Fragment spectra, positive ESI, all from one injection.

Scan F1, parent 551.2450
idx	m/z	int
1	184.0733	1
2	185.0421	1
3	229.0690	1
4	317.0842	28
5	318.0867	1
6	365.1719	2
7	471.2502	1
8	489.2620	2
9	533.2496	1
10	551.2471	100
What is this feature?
Unknown. Collision energy 27.5.

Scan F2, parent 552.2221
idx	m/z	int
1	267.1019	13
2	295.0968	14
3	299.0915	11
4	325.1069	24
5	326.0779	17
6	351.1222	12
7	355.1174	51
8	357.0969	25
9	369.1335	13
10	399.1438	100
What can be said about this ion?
No confident match or formula. Collision energy 27.5.

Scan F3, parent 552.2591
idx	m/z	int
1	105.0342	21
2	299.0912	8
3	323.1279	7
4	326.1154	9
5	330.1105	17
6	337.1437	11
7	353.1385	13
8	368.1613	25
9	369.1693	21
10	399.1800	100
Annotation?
Unassigned. Collision energy 27.5.

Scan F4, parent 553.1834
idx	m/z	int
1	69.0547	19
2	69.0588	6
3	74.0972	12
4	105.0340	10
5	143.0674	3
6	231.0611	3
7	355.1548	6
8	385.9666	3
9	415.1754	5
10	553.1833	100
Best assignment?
No confident match or formula. Collision energy 27.5.

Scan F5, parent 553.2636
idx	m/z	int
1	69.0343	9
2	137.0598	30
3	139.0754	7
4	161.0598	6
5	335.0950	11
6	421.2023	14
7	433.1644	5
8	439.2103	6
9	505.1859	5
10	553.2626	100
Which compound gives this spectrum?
Not annotated. Collision energy 27.5.

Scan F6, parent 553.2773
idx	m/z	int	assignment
1	367.1880	2	C21H28NaO4+
2	397.1971	1
3	473.2676	1	C29H38NaO4+
4	491.2778	2	C29H40NaO5+
5	535.2661	7	C30H40NaO7+
6	536.2699	1
7	553.2766	100	C30H42NaO8+ precursor
Best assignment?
Ion formula C30H42NaO8+; adduct and structure open. Estimated probability 0.99. Collision energy 27.5.

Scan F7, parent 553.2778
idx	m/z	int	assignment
1	367.1885	3
2	407.2555	59	C25H36NaO3+
3	408.2587	5
4	449.2662	100	C27H38NaO4+
5	450.2698	11
6	465.3077	3
7	509.2876	14	C29H42NaO6+
8	553.2770	61	C30H42NaO8+ precursor
Annotation?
Likely formula C30H42O8 ([M+Na]+, ion C30H42NaO8+). Class: Prenol lipids. Estimated probability 0.97. Collision energy 27.5.
Ranked candidates for C30H42O8 [M+Na]+: CC(=O)OC1CC2(C)C3CCC4=C(COC4=O)C3(C)CC(OC(=O)CC(=O)O)C2C2(C)CCCC(C)(C)C12 (in silico), p=0.08; CC(=O)OC1CC2C(C)(C)OC(=O)CC(OC(C)=O)C2(C)C2CCC3(C)C(=CCC3C3COC(=O)C3)C12C, p=0.03; something else, p=0.89

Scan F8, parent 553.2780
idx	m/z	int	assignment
1	69.0346	1
2	137.0605	1	C8H9O2+
3	369.2067	1	C23H29O4+
4	383.1836	3	C21H28NaO5+
5	421.2044	1
6	491.2769	9	C29H40NaO5+
7	492.2800	1
8	509.2886	12	C29H42NaO6+
9	510.2935	1
10	553.2785	100	C30H42NaO8+ precursor
What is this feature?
Likely formula C30H42O8 ([M+Na]+, ion C30H42NaO8+). Estimated probability 0.98. Collision energy 27.5.

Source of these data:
Organism listed for the study: Schisandra chinensis
Acquired on: Q Exactive
Data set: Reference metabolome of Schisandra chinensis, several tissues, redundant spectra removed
